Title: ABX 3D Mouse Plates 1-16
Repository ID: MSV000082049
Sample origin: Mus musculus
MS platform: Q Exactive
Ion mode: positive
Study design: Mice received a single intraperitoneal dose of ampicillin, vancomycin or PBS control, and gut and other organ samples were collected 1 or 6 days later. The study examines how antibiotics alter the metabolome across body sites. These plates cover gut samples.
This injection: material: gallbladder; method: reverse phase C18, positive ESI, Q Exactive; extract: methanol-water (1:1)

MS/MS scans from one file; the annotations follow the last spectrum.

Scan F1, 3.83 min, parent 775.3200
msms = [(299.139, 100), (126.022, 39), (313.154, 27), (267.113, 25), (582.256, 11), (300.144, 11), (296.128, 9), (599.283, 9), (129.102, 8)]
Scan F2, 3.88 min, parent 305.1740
msms = [(189.091, 100, "C12H13O2+"), (151.075, 91, "C9H11O2+"), (191.107, 66, "C12H15O2+"), (305.175, 42, "C18H25O4+ (precursor)"), (203.107, 37, "C13H15O2+"), (177.091, 35, "C11H13O2+"), (259.169, 35, "C17H23O2+"), (287.164, 32, "C18H23O3+"), (269.154, 25, "C18H21O2+"), (161.060, 19, "C10H9O2+"), (163.075, 17, "C10H11O2+"), (97.101, 12, "C7H13+"), (109.101, 11, "C8H13+"), (175.076, 10, "C11H11O2+"), (229.122, 10, "C15H17O2+"), (215.107, 9, "C14H15O2+"), (137.096, 9, "C9H13O+"), (95.086, 8, "C7H11+"), (217.123, 8, "C14H17O2+"), (93.070, 8, "C7H9+"), (69.070, 7, "C5H9+"), (231.138, 7, "C15H19O2+"), (55.055, 7, "C4H7+"), (190.094, 7), (135.080, 6, "C9H11O+"), (241.159, 6, "C17H21O+"), (149.060, 6, "C9H9O2+"), (149.096, 6, "C10H13O+"), (125.096, 6, "C8H13O+"), (121.101, 5, "C9H13+"), (81.070, 5, "C6H9+"), (137.060, 5, "C8H9O2+"), (107.085, 5, "C8H11+"), (173.096, 5, "C12H13O+"), (199.112, 5, "C14H15O+"), (165.091, 5, "C10H13O2+")]
Scan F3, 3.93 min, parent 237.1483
msms = [(181.086, 100, "C10H13O3+"), (135.080, 70, "C9H11O+"), (237.145, 15), (177.128, 7, "C12H17O+"), (182.089, 4), (191.143, 4), (159.117, 3), (136.084, 2), (107.085, 2)]
Scan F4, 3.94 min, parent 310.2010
msms = [(85.029, 100, "C4H5O2+"), (310.201, 23, "C17H28NO4+ (precursor)"), (121.101, 11, "C9H13+"), (93.070, 7, "C7H9+"), (60.081, 6, "C3H10N+"), (251.128, 5, "C14H19O4+"), (149.096, 5, "C10H13O+"), (79.054, 4), (144.102, 3), (107.049, 2), (131.086, 2)]
Scan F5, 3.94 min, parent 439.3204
msms = [(165.091, 100, "C10H13O2+"), (205.122, 23, "C13H17O2+"), (126.022, 18), (151.076, 12, "C9H11O2+"), (107.086, 6, "C8H11+"), (159.116, 6, "C12H15+"), (201.163, 6, "C15H21+"), (121.101, 6, "C9H13+"), (109.101, 5, "C8H13+"), (439.325, 5, "C29H43O3+ (precursor)"), (166.094, 5), (95.085, 4, "C7H11+"), (203.106, 4, "C13H15O2+"), (105.070, 4, "C8H9+"), (93.070, 4, "C7H9+"), (191.107, 4, "C12H15O2+"), (259.130, 4), (149.133, 4), (147.117, 3), (429.083, 3), (85.029, 3), (81.070, 3), (203.054, 3), (340.800, 3), (119.086, 3), (317.027, 3), (232.245, 3), (244.852, 3), (177.128, 3), (161.133, 3), (109.065, 3), (61.976, 2)]
Scan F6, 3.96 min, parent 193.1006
msms = [(193.101, 100, "C15H13+ (precursor)"), (179.086, 25, "C14H11+"), (178.078, 20, "C14H10+•"), (135.044, 12), (58.066, 3), (191.086, 2), (165.070, 2, "C13H9+"), (147.117, 1), (126.022, 1), (105.070, 1), (119.085, 1)]
Scan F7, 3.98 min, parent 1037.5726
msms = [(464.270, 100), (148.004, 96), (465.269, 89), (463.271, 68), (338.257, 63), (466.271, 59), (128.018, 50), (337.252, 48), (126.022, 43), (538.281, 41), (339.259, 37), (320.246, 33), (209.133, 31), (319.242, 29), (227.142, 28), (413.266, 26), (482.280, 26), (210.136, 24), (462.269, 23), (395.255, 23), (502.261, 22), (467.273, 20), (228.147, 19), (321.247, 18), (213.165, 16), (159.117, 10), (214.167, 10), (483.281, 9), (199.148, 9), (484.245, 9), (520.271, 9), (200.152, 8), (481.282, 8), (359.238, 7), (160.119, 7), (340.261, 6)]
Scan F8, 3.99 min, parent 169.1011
msms = [(169.101, 100, "C13H13+ (precursor)"), (154.078, 15, "C12H10+•"), (167.086, 7), (141.070, 7, "C11H9+"), (153.070, 6, "C12H9+"), (155.086, 6, "C12H11+"), (129.070, 2, "C10H9+"), (128.062, 1), (152.062, 1), (145.065, 1)]
Scan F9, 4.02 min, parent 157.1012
msms = [(157.101, 100, "C12H13+ (precursor)"), (142.078, 58, "C11H10+•"), (141.070, 14, "C11H9+"), (129.070, 12, "C10H9+"), (143.081, 3), (115.054, 2), (155.086, 2), (128.062, 1)]
Scan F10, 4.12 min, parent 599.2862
msms = [(299.139, 100, "C17H19N2O3+"), (313.155, 35, "C18H21N2O3+"), (267.113, 22, "C16H15N2O2+"), (285.123, 21, "C16H17N2O3+"), (582.261, 18, "C34H36N3O6+"), (296.129, 15, "C18H18NO3+"), (225.103, 15, "C14H13N2O+"), (227.118, 11, "C14H15N2O+"), (301.155, 11, "C17H21N2O3+"), (300.143, 10), (239.118, 9, "C15H15N2O+"), (236.107, 7, "C16H14NO+"), (287.139, 7, "C16H19N2O3+"), (241.133, 6, "C15H17N2O+"), (599.285, 6, "C34H39N4O6+ (precursor)"), (490.213, 5, "C31H28N3O3+"), (286.129, 5), (211.087, 5, "C13H11N2O+"), (254.117, 5, "C16H16NO2+"), (297.125, 2), (224.107, 2), (174.091, 2), (264.102, 2), (583.266, 2), (222.092, 2), (315.170, 2), (240.124, 2), (189.103, 2)]
Scan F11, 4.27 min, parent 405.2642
msms = [(405.264, 100, "C24H37O5+ (precursor)"), (387.254, 89, "C24H35O4+"), (369.242, 75, "C24H33O3+"), (351.232, 45, "C24H31O2+"), (341.249, 19, "C23H33O2+"), (185.133, 18, "C14H17+"), (333.221, 16, "C24H29O+"), (157.102, 11, "C12H13+"), (197.133, 8, "C15H17+"), (147.117, 7, "C11H15+"), (370.245, 6), (159.117, 6, "C12H15+"), (93.070, 6, "C7H9+"), (145.102, 6, "C11H13+"), (143.086, 5, "C11H11+"), (327.231, 5, "C22H31O2+"), (81.070, 5, "C6H9+"), (209.133, 5, "C16H17+"), (388.256, 5), (223.148, 5), (119.085, 5, "C9H11+"), (109.101, 5, "C8H13+"), (323.239, 5), (213.164, 4, "C16H21+"), (183.118, 4), (177.129, 4), (101.060, 4, "C5H9O2+"), (107.086, 4, "C8H11+"), (199.149, 4, "C15H19+"), (95.085, 4, "C7H11+"), (72.032, 4), (154.966, 4), (271.290, 3), (85.028, 3), (55.055, 3), (60.081, 3)]
Scan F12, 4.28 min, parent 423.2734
msms = [(369.243, 100, "C24H33O3+"), (387.253, 92, "C24H35O4+"), (405.263, 82, "C24H37O5+"), (351.232, 51, "C24H31O2+"), (341.247, 34, "C23H33O2+"), (157.101, 32, "C12H13+"), (185.133, 28, "C14H17+"), (159.117, 28, "C12H15+"), (145.102, 27, "C11H13+"), (81.070, 25, "C6H9+"), (107.086, 14, "C8H11+"), (251.180, 13), (149.096, 13, "C10H13O+"), (95.086, 13, "C7H11+"), (119.086, 13, "C9H11+"), (97.065, 11, "C6H9O+"), (197.132, 10, "C15H17+"), (69.070, 10, "C5H9+"), (183.116, 10), (199.149, 10, "C15H19+"), (109.065, 10, "C7H9O+"), (223.149, 10, "C17H19+"), (187.111, 9), (211.148, 9, "C16H19+"), (109.101, 9, "C8H13+"), (93.070, 9, "C7H9+"), (171.117, 8, "C13H15+"), (320.718, 8), (173.132, 8, "C13H17+"), (67.055, 8, "C5H7+"), (126.022, 7), (267.176, 7), (336.660, 7), (213.164, 7, "C16H21+"), (135.117, 7, "C10H15+"), (203.108, 7)]
Scan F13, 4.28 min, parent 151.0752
msms = [(151.075, 100, "C9H11O2+ (precursor)"), (123.080, 32, "C8H11O+"), (95.086, 22, "C7H11+"), (67.055, 9, "C5H7+"), (105.070, 4, "C8H9+"), (93.070, 3, "C7H9+"), (81.070, 2, "C6H9+"), (69.034, 2, "C4H5O+"), (108.057, 2), (124.084, 1), (55.055, 1, "C4H7+"), (83.049, 1, "C5H7O+"), (79.054, 1, "C6H7+"), (95.049, 1, "C6H7O+"), (96.089, 1)]
Scan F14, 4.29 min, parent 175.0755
msms = [(175.076, 100, "C11H11O2+ (precursor)"), (119.086, 23, "C9H11+"), (133.101, 10), (132.081, 9), (147.081, 7, "C10H11O+"), (105.070, 7, "C8H9+"), (147.116, 7), (91.054, 6, "C7H7+"), (157.102, 4), (93.070, 4, "C7H9+"), (130.032, 4), (81.070, 4), (95.085, 3), (159.104, 2), (88.022, 2), (160.089, 2), (131.085, 2, "C10H11+"), (144.081, 1), (79.055, 1, "C6H7+"), (132.089, 1), (107.086, 1), (69.034, 1, "C4H5O+"), (135.034, 1), (57.070, 1), (172.894, 1), (80.038, 1), (87.117, 1), (50.039, 1), (91.024, 1), (79.060, 1)]
Scan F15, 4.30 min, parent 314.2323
msms = [(85.029, 100, "C4H5O2+"), (314.232, 31, "C17H32NO4+ (precursor)"), (255.159, 15, "C14H23O4+"), (153.127, 8, "C10H17O+"), (60.081, 7, "C3H10N+"), (147.117, 6, "C11H15+"), (157.050, 5, "C7H9O4+"), (227.118, 5), (189.127, 4), (69.070, 4), (287.138, 4), (255.113, 3), (144.102, 3), (73.029, 3), (297.123, 2), (171.138, 2), (269.128, 2), (161.132, 2)]
Scan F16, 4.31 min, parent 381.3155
msms = [(381.315, 100, "C27H41O+ (precursor)"), (363.304, 43, "C27H39+"), (95.086, 29, "C7H11+"), (81.070, 22, "C6H9+"), (159.117, 20, "C12H15+"), (109.101, 19, "C8H13+"), (107.086, 18, "C8H11+"), (121.101, 17, "C9H13+"), (161.133, 16, "C12H17+"), (93.070, 14, "C7H9+"), (147.117, 14, "C11H15+"), (197.132, 14, "C15H17+"), (239.179, 13, "C18H23+"), (119.086, 13, "C9H11+"), (171.117, 13, "C13H15+"), (157.101, 12, "C12H13+"), (126.022, 12), (145.101, 12, "C11H13+"), (133.101, 9, "C10H13+"), (257.190, 8, "C18H25O+"), (213.163, 8, "C16H21+"), (135.117, 7, "C10H15+"), (149.133, 7, "C11H17+"), (173.132, 7, "C13H17+"), (225.164, 7, "C17H21+"), (143.086, 6, "C11H11+"), (269.188, 6), (187.148, 6, "C14H19+"), (185.133, 6, "C14H17+"), (251.179, 6, "C19H23+"), (253.195, 6, "C19H25+"), (364.311, 6), (199.148, 5, "C15H19+"), (201.164, 5, "C15H21+"), (211.147, 5, "C16H19+"), (69.070, 5, "C5H9+")]
Scan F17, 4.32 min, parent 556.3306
msms = [(166.053, 100, "C5H12NO3S+"), (337.253, 40), (74.024, 27, "C2H4NO2+"), (502.299, 22, "C29H44NO4S+"), (75.027, 20, "C3H7S+"), (438.300, 19, "C28H40NO3+"), (319.242, 18), (149.027, 12, "C5H9O3S+"), (56.050, 11, "C3H6N+"), (209.133, 9, "C16H17+"), (156.065, 8, "C7H10NO3+"), (102.055, 8, "C4H8NO2+"), (295.206, 5, "C21H27O+"), (213.165, 5), (227.142, 3), (211.148, 3), (338.255, 3), (520.310, 2), (255.176, 2), (223.148, 2), (105.070, 2), (237.164, 2), (199.148, 2), (225.165, 2), (503.302, 2)]
Scan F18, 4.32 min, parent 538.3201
msms = [(148.004, 100), (166.053, 24, "C5H12NO3S+"), (413.266, 18), (395.256, 16), (85.029, 12, "C4H5O2+"), (484.250, 11), (337.253, 11, "C24H33O+"), (502.255, 10), (126.022, 7, "C2H8NO3S+"), (520.250, 7), (319.242, 7), (74.024, 6, "C2H4NO2+"), (438.300, 6, "C28H40NO3+"), (75.027, 4, "C3H7S+"), (412.307, 4), (359.237, 3), (149.027, 3), (56.050, 3), (287.222, 3), (227.144, 3), (209.132, 2), (144.102, 2), (60.081, 2), (295.206, 2)]

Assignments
F1 (775.3200): Unassigned.
F2 (305.1740): Composition C18H25O4+; not identified further. (p = 1.00)
F3 (237.1483): Composition C14H21O3+; not identified further. (p = 1.00)
F4 (310.2010): acylcarnitine; CAR 10:3; C17H27NO4; [M+H]+.
F5 (439.3204): Composition C29H43O3+; not identified further.
F6 (193.1006): Composition C15H13+; not identified further. (p = 0.96).
Structure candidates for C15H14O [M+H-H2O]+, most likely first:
10-methyl-9,10-dihydroanthracen-9-ol, CC1c2ccccc2C(O)c2ccccc21 9%
p-Methoxystilbene, COc1ccc(C=Cc2ccccc2)cc1 7%
none of these 84%
F7 (1037.5726): Not annotated.
F8 (169.1011): Composition C13H13+; not identified further.
F9 (157.1012): Composition C12H13+; not identified further. (p = 1.00)
F10 (599.2862): C34H39N4O6+; most likely C34H38N4O6 as [M+H]+. No structure assigned. Class: Tetrapyrroles and derivatives.
F11 (405.2642): Composition C24H37O5+; not identified further. Class: Steroids and steroid derivatives. (p = 1.00) Possibly an in-source product of F12.
F12 (423.2734): C24H39O6+; most likely C24H38O6 as [M+H]+. No structure assigned. Class: Steroids and steroid derivatives. (p = 0.85).
Structure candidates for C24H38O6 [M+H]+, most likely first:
CC(CCC(=O)O)C1CCC2C3C(O)CC4CC(O)CCC4(C)C3C(=O)C(O)C12C 16%
CC(CCC(=O)O)C1CCC2C3C(=O)C(O)C4CC(O)CCC4(C)C3CC(O)C12C 13%
none of these 71%
F13 (151.0752): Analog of 4-Methylcatechol (Cc1ccc(O)c(O)c1); mass difference +26.0157, +C2H2. That gives C9H10O2 ([M+H]+). Likely change: C2H2 more (two carbons and a double bond). The formula is firmer than the structure.
F14 (175.0755): Composition C11H11O2+; not identified further. (p = 1.00)
F15 (314.2323): Fragments are those of a acylcarnitine. Mass fits CAR 10:1, C17H31NO4, as [M+H]+.
F16 (381.3155): Composition C27H41O+; not identified further. Class: Steroids and steroid derivatives.
F17 (556.3306): C29H50NO7S+; most likely C29H49NO7S as [M+H]+. No structure assigned. Class: Steroids and steroid derivatives. (p = 0.99).
Structure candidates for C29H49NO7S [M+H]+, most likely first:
CC(CCC(=O)NC(CCS(C)=O)C(=O)O)C1CCC2C3C(O)CC4CC(O)CCC4(C)C3CC(O)C12C (in silico) 17%
CC(CCC(=O)NC(CCS(C)=O)C(=O)O)C1CCC2C3C(O)C(O)C4CC(O)CCC4(C)C3CCC12C (in silico) 4%
none of these 79%
F18 (538.3201): Composition C29H48NO6S+; not identified further. This ion alone may not settle the call.
